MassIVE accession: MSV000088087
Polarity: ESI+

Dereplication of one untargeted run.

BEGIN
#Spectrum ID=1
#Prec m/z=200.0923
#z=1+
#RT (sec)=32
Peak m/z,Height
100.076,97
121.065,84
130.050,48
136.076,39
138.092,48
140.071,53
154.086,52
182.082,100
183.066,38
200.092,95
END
Composition C9H14NO4+; not identified further.
Annotated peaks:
  100.076: C5H10NO+
  121.065: C8H9O+ loss of CH5NO3
  130.050: C5H8NO3+ loss of C4H6O
  136.076: C8H10NO+ loss of CH2O2 + H2O
  138.092: C8H12NO+ loss of CH2O3
  140.071: C7H10NO2+ loss of C2H4O2
  154.086: C8H12NO2+ loss of CH2O2
  182.082: C9H12NO3+ loss of H2O
  183.066: C9H11O4+ loss of NH3
  200.092: precursor

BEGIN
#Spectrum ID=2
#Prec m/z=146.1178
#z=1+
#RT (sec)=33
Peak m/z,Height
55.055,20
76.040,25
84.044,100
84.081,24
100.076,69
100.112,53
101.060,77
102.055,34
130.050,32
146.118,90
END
Composition C7H16NO2+; not identified further.
Annotated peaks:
  55.055: C4H7+ loss of C3H9NO2
  76.040: C2H6NO2+ loss of C5H10
  84.044: C4H6NO+ loss of C3H10O
  84.081: C5H10N+ loss of C2H6O2
  100.076: C5H10NO+ loss of C2H6O
  100.112: C6H14N+ loss of CH2O2
  101.060: C5H9O2+ loss of C2H7N
  102.055: C4H8NO2+ loss of C3H8
  146.118: precursor

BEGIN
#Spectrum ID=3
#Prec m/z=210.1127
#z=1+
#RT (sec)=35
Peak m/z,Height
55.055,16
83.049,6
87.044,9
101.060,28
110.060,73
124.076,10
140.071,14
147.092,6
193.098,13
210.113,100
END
Composition C11H16NO3+; not identified further.
Annotated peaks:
  55.055: C4H7+
  83.049: C5H7O+
  87.044: C4H7O2+
  101.060: C5H9O2+
  110.060: C6H8NO+
  124.076: C7H10NO+ loss of C4H6O2
  140.071: C7H10NO2+ loss of C4H6O
  210.113: precursor

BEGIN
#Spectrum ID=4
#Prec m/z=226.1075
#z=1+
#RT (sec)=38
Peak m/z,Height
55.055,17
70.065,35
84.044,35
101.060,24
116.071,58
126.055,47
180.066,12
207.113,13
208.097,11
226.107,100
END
Composition C11H16NO4+; not identified further.
Annotated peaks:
  55.055: C4H7+
  70.065: C4H8N+
  84.044: C4H6NO+
  101.060: C5H9O2+
  116.071: C5H10NO2+
  126.055: C6H8NO2+
  180.066: C9H10NO3+ loss of C2H6O
  208.097: C11H14NO3+ loss of H2O
  226.107: precursor

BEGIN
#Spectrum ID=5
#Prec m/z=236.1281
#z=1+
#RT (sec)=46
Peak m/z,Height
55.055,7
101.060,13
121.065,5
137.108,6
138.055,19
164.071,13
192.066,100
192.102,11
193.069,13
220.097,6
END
Composition C13H18NO3+; not identified further.
Annotated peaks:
  55.055: C4H7+
  101.060: C5H9O2+
  121.065: C8H9O+
  138.055: C7H8NO2+ loss of C6H10O
  164.071: C9H10NO2+ loss of C4H8O
  192.066: C10H10NO3+ loss of C3H8
  192.102: C11H14NO2+ loss of C2H4O
  220.097: C12H14NO3+ loss of CH4

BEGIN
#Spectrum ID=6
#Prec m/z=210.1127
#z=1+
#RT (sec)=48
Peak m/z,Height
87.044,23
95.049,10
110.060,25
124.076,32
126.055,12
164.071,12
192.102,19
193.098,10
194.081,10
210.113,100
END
Composition C11H16NO3+; not identified further.
Annotated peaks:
  87.044: C4H7O2+
  95.049: C6H7O+
  110.060: C6H8NO+
  124.076: C7H10NO+ loss of C4H6O2
  126.055: C6H8NO2+ loss of C5H8O
  164.071: C9H10NO2+ loss of C2H6O
  192.102: C11H14NO2+ loss of H2O
  194.081: C10H12NO3+ loss of CH4
  210.113: precursor

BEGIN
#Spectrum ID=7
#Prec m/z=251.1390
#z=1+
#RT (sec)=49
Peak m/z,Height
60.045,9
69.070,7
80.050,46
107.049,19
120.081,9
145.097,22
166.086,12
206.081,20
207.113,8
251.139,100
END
Composition C13H19N2O3+; not identified further.
Annotated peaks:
  60.045: C2H6NO+
  69.070: C5H9+
  80.050: C5H6N+
  107.049: C7H7O+
  120.081: C8H10N+
  145.097: C6H13N2O2+
  166.086: C9H12NO2+ loss of C4H7NO
  206.081: C11H12NO3+ loss of C2H7N
  207.113: C11H15N2O2+ loss of C2H4O
  251.139: precursor

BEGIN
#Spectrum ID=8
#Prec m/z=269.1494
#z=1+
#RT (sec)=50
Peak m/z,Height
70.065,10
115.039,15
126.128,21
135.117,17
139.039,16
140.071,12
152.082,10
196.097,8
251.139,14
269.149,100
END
Likely formula C13H20N2O4 ([M+H]+, ion C13H21N2O4+).
Annotated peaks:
  70.065: C4H8N+
  115.039: C5H7O3+
  126.128: C8H16N+
  135.117: C10H15+
  139.039: C7H7O3+
  140.071: C7H10NO2+
  196.097: C10H14NO3+ loss of C3H7NO
  251.139: C13H19N2O3+ loss of H2O
  269.149: precursor

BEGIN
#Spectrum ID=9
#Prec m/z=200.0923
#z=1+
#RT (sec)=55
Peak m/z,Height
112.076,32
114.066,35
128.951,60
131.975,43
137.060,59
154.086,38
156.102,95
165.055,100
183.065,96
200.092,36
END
Composition C9H14NO4+; not identified further.
Annotated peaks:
  112.076: C6H10NO+ loss of C3H4O3
  137.060: C8H9O2+ loss of CH5NO2
  154.086: C8H12NO2+ loss of CH2O2
  156.102: C8H14NO2+ loss of CO2
  165.055: C9H9O3+ loss of H2O + NH3
  183.065: C9H11O4+ loss of NH3
  200.092: precursor

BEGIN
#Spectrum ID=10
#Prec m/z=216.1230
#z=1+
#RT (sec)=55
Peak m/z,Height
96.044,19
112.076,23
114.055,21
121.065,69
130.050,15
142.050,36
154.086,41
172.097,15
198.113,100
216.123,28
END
Likely formula C10H17NO4 ([M+H]+, ion C10H18NO4+).
Annotated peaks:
  96.044: C5H6NO+
  112.076: C6H10NO+
  114.055: C5H8NO2+
  121.065: C8H9O+ loss of C2H9NO3
  130.050: C5H8NO3+ loss of C5H10O
  142.050: C6H8NO3+ loss of C4H10O
  154.086: C8H12NO2+ loss of C2H6O2
  172.097: C8H14NO3+ loss of C2H4O
  198.113: C10H16NO3+ loss of H2O
  216.123: precursor
Ranked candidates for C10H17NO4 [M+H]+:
  CC(C)(O)CCN1C(=O)CCC1C(=O)O (42%)
  none of these (58%)

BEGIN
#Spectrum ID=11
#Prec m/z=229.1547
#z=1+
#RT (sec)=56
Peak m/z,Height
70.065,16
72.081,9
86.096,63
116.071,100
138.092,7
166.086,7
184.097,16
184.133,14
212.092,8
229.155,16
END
Composition C11H21N2O3+; not identified further. Class: Carboxylic acids and derivatives.
Annotated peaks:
  70.065: C4H8N+
  72.081: C4H10N+
  86.096: C5H12N+
  116.071: C5H10NO2+
  138.092: C8H12NO+ loss of C3H9NO2
  166.086: C9H12NO2+ loss of C2H9NO
  184.097: C9H14NO3+ loss of C2H7N
  184.133: C10H18NO2+ loss of CH3NO
  229.155: precursor

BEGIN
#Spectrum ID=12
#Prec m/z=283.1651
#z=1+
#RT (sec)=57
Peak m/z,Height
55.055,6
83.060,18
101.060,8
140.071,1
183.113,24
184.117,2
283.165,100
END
Ion formula probably C14H23N2O4+.
Annotated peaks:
  55.055: C4H7+
  83.060: C4H7N2+
  101.060: C5H9O2+
  140.071: C7H10NO2+
  183.113: C9H15N2O2+
  283.165: precursor
Ranked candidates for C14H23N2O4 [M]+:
  Cc1n(CCCCC(=O)O)cc[n+]1CCCCC(=O)O (in silico) (16%)
  none of these (84%)

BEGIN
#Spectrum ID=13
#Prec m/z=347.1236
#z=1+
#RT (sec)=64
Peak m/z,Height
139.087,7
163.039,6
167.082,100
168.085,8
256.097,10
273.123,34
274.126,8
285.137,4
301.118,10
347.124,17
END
Likely formula C17H18N2O6 ([M+H]+, ion C17H19N2O6+).
Annotated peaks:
  139.087: C7H11N2O+
  163.039: C9H7O3+
  167.082: C8H11N2O2+
  256.097: C15H14NO3+ loss of C2H5NO3
  273.123: C15H17N2O3+ loss of C2H2O3
  301.118: C16H17N2O4+ loss of CH2O2
  347.124: precursor

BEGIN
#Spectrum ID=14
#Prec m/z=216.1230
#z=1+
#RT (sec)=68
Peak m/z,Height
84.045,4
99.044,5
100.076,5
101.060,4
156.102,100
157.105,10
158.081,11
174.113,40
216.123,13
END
Likely formula C10H17NO4 ([M+H]+, ion C10H18NO4+). Class: Carboxylic acids and derivatives.
Annotated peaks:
  84.045: C4H6NO+
  99.044: C5H7O2+
  100.076: C5H10NO+
  101.060: C5H9O2+
  156.102: C8H14NO2+ loss of C2H4O2
  158.081: C7H12NO3+ loss of C3H6O
  174.113: C8H16NO3+ loss of C2H2O
  216.123: precursor

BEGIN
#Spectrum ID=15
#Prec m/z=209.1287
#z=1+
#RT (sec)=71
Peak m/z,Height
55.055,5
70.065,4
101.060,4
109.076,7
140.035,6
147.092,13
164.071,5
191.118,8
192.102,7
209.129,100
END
Composition C11H17N2O2+; not identified further.
Annotated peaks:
  55.055: C4H7+
  70.065: C4H8N+
  101.060: C5H9O2+
  109.076: C6H9N2+
  147.092: C9H11N2+ loss of C2H6O2
  164.071: C9H10NO2+ loss of C2H7N
  191.118: C11H15N2O+ loss of H2O
  192.102: C11H14NO2+ loss of NH3
  209.129: precursor

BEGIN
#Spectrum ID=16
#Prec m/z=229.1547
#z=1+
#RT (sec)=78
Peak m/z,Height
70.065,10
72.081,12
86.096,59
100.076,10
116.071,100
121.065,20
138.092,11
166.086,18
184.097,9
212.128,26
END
Likely formula C11H20N2O3 ([M+H]+, ion C11H21N2O3+). Class: Carboxylic acids and derivatives.
Annotated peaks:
  70.065: C4H8N+
  72.081: C4H10N+
  86.096: C5H12N+
  100.076: C5H10NO+
  116.071: C5H10NO2+
  121.065: C8H9O+
  138.092: C8H12NO+ loss of C3H9NO2
  166.086: C9H12NO2+ loss of C2H9NO
  184.097: C9H14NO3+ loss of C2H7N
  212.128: C11H18NO3+ loss of NH3
Ranked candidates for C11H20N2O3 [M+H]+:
  H-Ile-Pro-OH, CCC(C)C(N)C(=O)N1CCCC1C(=O)O (8%)
  Leucylproline, CC(C)CC(N)C(=O)N1CCCC1C(=O)O (8%)
  none of these (84%)

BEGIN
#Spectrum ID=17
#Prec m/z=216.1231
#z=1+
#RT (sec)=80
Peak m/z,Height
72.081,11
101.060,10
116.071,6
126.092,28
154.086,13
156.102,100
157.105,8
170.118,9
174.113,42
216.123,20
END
Composition C10H18NO4+; not identified further.
Annotated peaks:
  72.081: C4H10N+
  101.060: C5H9O2+
  116.071: C5H10NO2+
  126.092: C7H12NO+ loss of C3H6O3
  154.086: C8H12NO2+ loss of C2H6O2
  156.102: C8H14NO2+ loss of C2H4O2
  170.118: C9H16NO2+ loss of CH2O2
  174.113: C8H16NO3+ loss of C2H2O
  216.123: precursor

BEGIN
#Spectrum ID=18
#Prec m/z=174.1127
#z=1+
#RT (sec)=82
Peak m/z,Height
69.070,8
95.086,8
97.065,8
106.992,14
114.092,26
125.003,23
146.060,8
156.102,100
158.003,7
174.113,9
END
Composition C8H16NO3+; not identified further.
Annotated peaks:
  69.070: C5H9+
  95.086: C7H11+ loss of CH5NO3
  97.065: C6H9O+ loss of C2H7NO2
  114.092: C6H12NO+ loss of C2H4O2
  156.102: C8H14NO2+ loss of H2O
  174.113: precursor

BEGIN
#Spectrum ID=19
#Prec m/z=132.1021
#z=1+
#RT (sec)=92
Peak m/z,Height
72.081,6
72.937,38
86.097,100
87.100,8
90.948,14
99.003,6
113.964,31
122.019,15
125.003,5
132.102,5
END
Likely formula C6H13NO2 ([M+H]+, ion C6H14NO2+). Class: Carboxylic acids and derivatives.
Annotated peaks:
  72.081: C4H10N+ loss of C2H4O2
  86.097: C5H12N+ loss of CH2O2
  132.102: precursor
Ranked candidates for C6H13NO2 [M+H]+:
  Leucine, CC(C)CC(N)C(=O)O (29%)
  Isoleucine, CCC(C)C(N)C(=O)O (12%)
  Norleucine, CCCCC(N)C(=O)O (5%)
  none of these (54%)

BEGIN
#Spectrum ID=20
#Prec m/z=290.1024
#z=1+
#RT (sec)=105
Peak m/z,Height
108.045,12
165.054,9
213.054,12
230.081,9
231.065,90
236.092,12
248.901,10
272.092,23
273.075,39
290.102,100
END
Composition C15H16NO5+; not identified further.
Annotated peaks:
  108.045: C6H6NO+
  165.054: C9H9O3+
  213.054: C13H9O3+ loss of C2H7NO2
  230.081: C13H12NO3+ loss of C2H4O2
  231.065: C13H11O4+ loss of C2H5NO
  236.092: C12H14NO4+ loss of C3H2O
  272.092: C15H14NO4+ loss of H2O
  273.075: C15H13O5+ loss of NH3
  290.102: precursor

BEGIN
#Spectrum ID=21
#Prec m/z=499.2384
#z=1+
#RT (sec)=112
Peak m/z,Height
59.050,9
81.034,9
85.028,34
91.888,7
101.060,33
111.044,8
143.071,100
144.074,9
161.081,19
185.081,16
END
Composition C21H39O13+; not identified further.
Annotated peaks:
  59.050: C3H7O+
  81.034: C5H5O+
  85.028: C4H5O2+
  101.060: C5H9O2+
  111.044: C6H7O2+
  143.071: C7H11O3+
  161.081: C7H13O4+
  185.081: C9H13O4+

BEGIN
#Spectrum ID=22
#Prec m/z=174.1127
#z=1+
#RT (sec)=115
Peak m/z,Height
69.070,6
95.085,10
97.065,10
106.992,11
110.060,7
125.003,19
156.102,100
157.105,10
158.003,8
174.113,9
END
Likely formula C8H15NO3 ([M+H]+, ion C8H16NO3+).
Annotated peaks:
  69.070: C5H9+
  95.085: C7H11+ loss of CH5NO3
  97.065: C6H9O+ loss of C2H7NO2
  110.060: C6H8NO+ loss of C2H8O2
  156.102: C8H14NO2+ loss of H2O
  174.113: precursor
Ranked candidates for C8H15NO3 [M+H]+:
  8-amino-3-oxooctanoic acid, NCCCCCC(=O)CC(=O)O (10%)
  none of these (90%)

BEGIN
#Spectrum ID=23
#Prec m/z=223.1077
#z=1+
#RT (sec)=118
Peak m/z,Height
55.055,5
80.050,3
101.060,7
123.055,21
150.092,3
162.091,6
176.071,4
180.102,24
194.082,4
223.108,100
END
Composition C11H15N2O3+; not identified further.
Annotated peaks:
  55.055: C4H7+
  80.050: C5H6N+
  101.060: C5H9O2+
  123.055: C6H7N2O+
  150.092: C9H12NO+ loss of C2H3NO2
  162.091: C10H12NO+ loss of CH3NO2
  176.071: C10H10NO2+ loss of CH5NO
  180.102: C10H14NO2+ loss of HNCO
  194.082: C10H12NO3+ loss of CH3N
  223.108: precursor

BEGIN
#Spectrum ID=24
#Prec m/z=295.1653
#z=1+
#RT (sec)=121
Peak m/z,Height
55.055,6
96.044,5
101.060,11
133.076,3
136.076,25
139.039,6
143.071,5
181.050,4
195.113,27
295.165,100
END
Composition C15H23N2O4+; not identified further.
Annotated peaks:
  55.055: C4H7+
  96.044: C5H6NO+
  101.060: C5H9O2+
  133.076: C8H9N2+
  136.076: C8H10NO+
  139.039: C7H7O3+
  143.071: C7H11O3+
  181.050: C9H9O4+
  195.113: C10H15N2O2+
  295.165: precursor

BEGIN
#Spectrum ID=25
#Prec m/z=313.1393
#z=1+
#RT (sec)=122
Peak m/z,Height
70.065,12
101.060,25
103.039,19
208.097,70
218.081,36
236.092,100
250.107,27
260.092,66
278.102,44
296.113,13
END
Likely formula C14H20N2O6 ([M+H]+, ion C14H21N2O6+).
Annotated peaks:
  70.065: C4H8N+
  101.060: C5H9O2+
  103.039: C4H7O3+
  208.097: C11H14NO3+
  218.081: C12H12NO3+ loss of C2H9NO3
  236.092: C12H14NO4+ loss of C2H7NO2
  250.107: C13H16NO4+ loss of CH5NO2
  260.092: C14H14NO4+ loss of 2 H2O + NH3
  278.102: C14H16NO5+ loss of H2O + NH3
  296.113: C14H18NO6+ loss of NH3

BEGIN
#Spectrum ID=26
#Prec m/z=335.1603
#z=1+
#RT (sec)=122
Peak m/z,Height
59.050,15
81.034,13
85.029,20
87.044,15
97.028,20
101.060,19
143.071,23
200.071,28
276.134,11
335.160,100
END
Ion formula probably C17H23N2O5+.
Annotated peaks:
  59.050: C3H7O+
  81.034: C5H5O+
  85.029: C4H5O2+
  87.044: C4H7O2+
  97.028: C5H5O2+
  101.060: C5H9O2+
  143.071: C7H11O3+
  200.071: C12H10NO2+
  335.160: precursor

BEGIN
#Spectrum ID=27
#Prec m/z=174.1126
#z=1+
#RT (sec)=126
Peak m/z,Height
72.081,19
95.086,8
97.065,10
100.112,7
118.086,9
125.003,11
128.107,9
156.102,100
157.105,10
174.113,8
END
Composition C8H16NO3+; not identified further.
Annotated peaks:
  72.081: C4H10N+
  95.086: C7H11+ loss of CH5NO3
  97.065: C6H9O+ loss of C2H7NO2
  100.112: C6H14N+ loss of C2H2O3
  118.086: C5H12NO2+ loss of C3H4O
  128.107: C7H14NO+ loss of CH2O2
  156.102: C8H14NO2+ loss of H2O
  174.113: precursor

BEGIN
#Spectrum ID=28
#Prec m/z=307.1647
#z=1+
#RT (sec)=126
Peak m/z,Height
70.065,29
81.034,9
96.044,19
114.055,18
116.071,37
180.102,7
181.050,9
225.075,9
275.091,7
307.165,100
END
Ion formula probably C16H23N2O4+.
Annotated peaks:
  70.065: C4H8N+
  81.034: C5H5O+
  96.044: C5H6NO+
  114.055: C5H8NO2+
  116.071: C5H10NO2+
  180.102: C10H14NO2+
  181.050: C9H9O4+
  307.165: precursor

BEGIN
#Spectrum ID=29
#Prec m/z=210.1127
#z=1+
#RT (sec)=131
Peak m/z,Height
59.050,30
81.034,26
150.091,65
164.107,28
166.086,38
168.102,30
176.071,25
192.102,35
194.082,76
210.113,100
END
Composition C11H16NO3+; not identified further.
Annotated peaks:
  59.050: C3H7O+
  81.034: C5H5O+
  150.091: C9H12NO+ loss of C2H4O2
  164.107: C10H14NO+ loss of CH2O2
  166.086: C9H12NO2+ loss of C2H4O
  168.102: C9H14NO2+ loss of C2H2O
  176.071: C10H10NO2+ loss of CH6O
  192.102: C11H14NO2+ loss of H2O
  194.082: C10H12NO3+ loss of CH4
  210.113: precursor

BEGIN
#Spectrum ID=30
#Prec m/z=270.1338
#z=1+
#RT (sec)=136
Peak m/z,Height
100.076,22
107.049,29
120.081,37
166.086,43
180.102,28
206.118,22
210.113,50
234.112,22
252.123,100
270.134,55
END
Composition C13H20NO5+; not identified further.
Annotated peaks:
  100.076: C5H10NO+
  107.049: C7H7O+
  120.081: C8H10N+
  166.086: C9H12NO2+
  180.102: C10H14NO2+ loss of C3H6O3
  206.118: C12H16NO2+ loss of CH2O2 + H2O
  210.113: C11H16NO3+ loss of C2H4O2
  234.112: C13H16NO3+ loss of 2 H2O
  252.123: C13H18NO4+ loss of H2O
  270.134: precursor

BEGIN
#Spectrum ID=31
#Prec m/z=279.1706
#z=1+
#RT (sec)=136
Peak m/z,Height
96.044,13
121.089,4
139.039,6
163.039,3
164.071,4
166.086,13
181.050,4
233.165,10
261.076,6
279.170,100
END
Composition C15H23N2O3+; not identified further. Class: Carboxylic acids and derivatives.
Annotated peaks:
  96.044: C5H6NO+
  121.089: C8H11N+•
  139.039: C7H7O3+
  163.039: C9H7O3+
  164.071: C9H10NO2+
  166.086: C9H12NO2+
  233.165: C14H21N2O+ loss of CH2O2
  279.170: precursor

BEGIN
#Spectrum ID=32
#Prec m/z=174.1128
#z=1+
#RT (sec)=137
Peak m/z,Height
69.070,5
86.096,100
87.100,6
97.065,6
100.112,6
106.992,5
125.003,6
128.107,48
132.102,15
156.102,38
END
Likely formula C8H15NO3 ([M+H]+, ion C8H16NO3+).
Annotated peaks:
  69.070: C5H9+
  86.096: C5H12N+ loss of C3H4O3
  97.065: C6H9O+ loss of C2H7NO2
  100.112: C6H14N+ loss of C2H2O3
  128.107: C7H14NO+ loss of CH2O2
  132.102: C6H14NO2+ loss of C2H2O
  156.102: C8H14NO2+ loss of H2O
Ranked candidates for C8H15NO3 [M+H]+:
  N-acetyl-l-leucine, CC(=O)NC(CC(C)C)C(=O)O (8%)
  acetyl (2S,3S)-2-amino-3-methylpentanoate, CCC(C)C(N)C(=O)OC(C)=O (4%)
  N-Acetyl-allo-isoleucine, CCC(C)C(NC(C)=O)C(=O)O (4%)
  N-acetyl-d-norleucine, CCCCC(NC(C)=O)C(=O)O (3%)
  none of these (81%)

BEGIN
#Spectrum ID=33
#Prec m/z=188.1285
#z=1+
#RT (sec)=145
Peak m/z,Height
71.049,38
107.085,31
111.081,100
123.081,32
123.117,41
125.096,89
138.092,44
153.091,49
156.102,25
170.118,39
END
Composition C9H18NO3+; not identified further.
Annotated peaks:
  71.049: C4H7O+
  107.085: C8H11+ loss of CH7NO3
  111.081: C7H11O+ loss of C2H7NO2
  123.081: C8H11O+ loss of CH7NO2
  125.096: C8H13O+ loss of CH5NO2
  138.092: C8H12NO+ loss of CH6O2
  153.091: C9H13O2+ loss of H2O + NH3
  156.102: C8H14NO2+ loss of CH4O
  170.118: C9H16NO2+ loss of H2O

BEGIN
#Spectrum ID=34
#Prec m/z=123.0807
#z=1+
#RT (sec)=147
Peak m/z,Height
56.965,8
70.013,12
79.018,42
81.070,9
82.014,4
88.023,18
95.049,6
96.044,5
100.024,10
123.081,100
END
Likely formula C8H10O ([M+H]+, ion C8H11O+).
Annotated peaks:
  79.018: C5H3O+ loss of C3H8
  81.070: C6H9+ loss of C2H2O
  95.049: C6H7O+ loss of C2H4
  123.081: precursor

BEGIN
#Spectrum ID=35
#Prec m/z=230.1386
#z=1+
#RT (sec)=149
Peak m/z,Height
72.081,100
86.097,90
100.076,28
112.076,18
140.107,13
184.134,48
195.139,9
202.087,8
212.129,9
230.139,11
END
Composition C11H20NO4+; not identified further. Class: Carboxylic acids and derivatives.
Annotated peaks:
  72.081: C4H10N+
  86.097: C5H12N+
  100.076: C5H10NO+
  112.076: C6H10NO+
  140.107: C8H14NO+ loss of C3H6O3
  184.134: C10H18NO2+ loss of CH2O2
  212.129: C11H18NO3+ loss of H2O
  230.139: precursor

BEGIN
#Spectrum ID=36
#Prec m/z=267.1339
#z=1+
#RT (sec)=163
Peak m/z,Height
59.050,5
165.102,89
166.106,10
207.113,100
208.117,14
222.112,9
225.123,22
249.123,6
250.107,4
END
Likely formula C13H18N2O4 ([M+H]+, ion C13H19N2O4+).
Annotated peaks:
  59.050: C3H7O+
  165.102: C9H13N2O+
  207.113: C11H15N2O2+ loss of C2H4O2
  222.112: C12H16NO3+ loss of CH3NO
  225.123: C11H17N2O3+ loss of C2H2O
  249.123: C13H17N2O3+ loss of H2O
  250.107: C13H16NO4+ loss of NH3

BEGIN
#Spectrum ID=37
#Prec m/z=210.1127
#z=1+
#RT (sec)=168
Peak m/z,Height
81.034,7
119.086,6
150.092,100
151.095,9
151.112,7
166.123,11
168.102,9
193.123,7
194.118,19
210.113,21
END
Composition C11H16NO3+; not identified further.
Annotated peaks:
  81.034: C5H5O+
  119.086: C9H11+ loss of C2H5NO3
  150.092: C9H12NO+ loss of C2H4O2
  151.112: C10H15O+ loss of CHNO2
  166.123: C10H16NO+ loss of CO2
  168.102: C9H14NO2+ loss of C2H2O
  210.113: precursor

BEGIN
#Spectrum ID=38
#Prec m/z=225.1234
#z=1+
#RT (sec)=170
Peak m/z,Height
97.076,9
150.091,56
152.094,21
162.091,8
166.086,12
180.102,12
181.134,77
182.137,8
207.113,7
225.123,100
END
Likely formula C11H16N2O3 ([M+H]+, ion C11H17N2O3+).
Annotated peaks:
  97.076: C5H9N2+
  150.091: C9H12NO+ loss of C2H5NO2
  152.094: C8H12N2O+•
  162.091: C10H12NO+ loss of CH5NO2
  166.086: C9H12NO2+ loss of C2H5NO
  180.102: C10H14NO2+ loss of CH3NO
  181.134: C10H17N2O+ loss of CO2
  207.113: C11H15N2O2+ loss of H2O
  225.123: precursor
